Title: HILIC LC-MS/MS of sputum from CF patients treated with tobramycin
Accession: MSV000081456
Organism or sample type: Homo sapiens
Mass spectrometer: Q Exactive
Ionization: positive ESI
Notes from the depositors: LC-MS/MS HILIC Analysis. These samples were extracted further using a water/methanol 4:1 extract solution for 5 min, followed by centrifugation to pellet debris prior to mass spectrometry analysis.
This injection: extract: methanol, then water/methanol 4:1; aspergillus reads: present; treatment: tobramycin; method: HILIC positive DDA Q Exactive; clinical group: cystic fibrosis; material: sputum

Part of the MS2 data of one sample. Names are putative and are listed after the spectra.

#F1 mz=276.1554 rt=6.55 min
strong (>30%): 84.0809 [C5H10N+ loss of C6H12N2O5] 130.0863 [C6H12NO2+ from *CCCCC(N)C(=O)O] 147.1128 [C6H15N2O2+ from *NCCCCC(N)C(=O)O]
medium (5-30%): 130.0492 [C5H8NO3+ from *C(=O)CCC(N)C(=O)O] 213.1232 [C10H17N2O3+ loss of CH5NO2] 259.1290 [C11H19N2O5+ loss of NH3] 276.1574 [precursor]
weak (<5%): 129.1028 [C6H13N2O+ loss of C5H9NO4] 167.1177 [C9H15N2O+ loss of C2H7NO4] 260.1314
#F2 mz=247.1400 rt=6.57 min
strong (>30%): 116.0705 [C5H10NO2+ loss of C4H9N3O2] 132.0768 [C4H10N3O2+ loss of C5H9NO2] 247.1399 [precursor]
medium (5-30%): 84.0808 [C5H10N+ loss of C4H9N3O4] 115.0864 [C5H11N2O+ loss of C4H8N2O3] 133.0976 [C5H13N2O2+ loss of C4H6N2O2] 158.0928 [C6H12N3O2+ loss of C3H7NO2] 159.0763 [C6H11N2O3+ loss of C3H8N2O] 202.1192 [C8H16N3O3+ loss of CH3NO] 206.0396
#F3 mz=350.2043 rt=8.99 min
strong (>30%): 145.0972 [C6H13N2O2+]
medium (5-30%): 98.0599 [C5H8NO+] 110.0600 [C6H8NO+] 127.0866 [C6H11N2O+] 130.9153 189.0874 [C7H13N2O4+ loss of C6H15N3O2] 208.1110 245.7194 296.0873 324.8396
#F4 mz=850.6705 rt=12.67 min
strong (>30%): 850.6736 [precursor]
medium (5-30%): 76.0209 86.0961 [C5H12N+] 108.0831 108.9958 118.9657 184.0732 [C5H15NO4P+] 371.7293 625.9384
#F5 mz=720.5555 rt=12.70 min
strong (>30%): 184.0732 [C5H15NO4P+]
medium (5-30%): 86.0963 [C5H12N+] 605.5502 606.5552
weak (<5%): 95.0853 124.9998
#F6 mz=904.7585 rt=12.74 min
strong (>30%): 293.2104 [C18H29O3+]
medium (5-30%): 81.0701 [C6H9+] 95.0857 [C7H11+] 121.1012 [C9H13+] 275.2015 [C18H27O2+] 294.2123 577.5198 [C37H69O4+] 605.4791 [C37H65O6+] 606.4777 631.4951 [C39H67O6+]

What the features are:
F1 (276.1554): C11H21N3O5, [M+H]+, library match (level 2). SMILES NC(CCCCNC(=O)CCC(N)C(=O)O)C(=O)O. (Carboxylic acids and derivatives)
F2 (247.1400): C9H19N4O4+; most likely C9H18N4O4 as [M+H]+. No structure assigned. Likely class: Carboxylic acids and derivatives.
Candidates for C9H18N4O4 [M+H]+, with the chance of each: N-omega-carboxyethyl-arginine, CC(NC(N)=NCCCC(N)C(=O)O)C(=O)O 0.26 | N=C(NCCCC(N)C(=O)O)NCCC(=O)O (in silico) 0.03 | none of these 0.71
F3 (350.2043): C13H28N5O6+; most likely C13H27N5O6 as [M+H]+. No structure assigned. Likely class: Organooxygen compounds.
Candidates for C13H27N5O6 [M+H]+, with the chance of each: NCC1OC(OC2C(N)CC(N)C(O)C2OC(N)=O)C(N)CC1O 0.21 | NCC1OC(OC2C(N)CC(N)C(OC(N)=O)C2O)C(N)CC1O (in silico) 0.09 | NCC1OC(OC2C(N)CC(NC(N)=O)C(O)C2O)C(N)CC1O (in silico) 0.04 | none of these 0.66
F4 (850.6705): ether phosphatidylcholine; PC O-42:5; C50H92NO7P; [M+H]+.
F5 (720.5555): Level 3: PC 31:0 | C39H78NO8P | [M+H]+.
F6 (904.7585): Tentative composition C55H102NO8+.
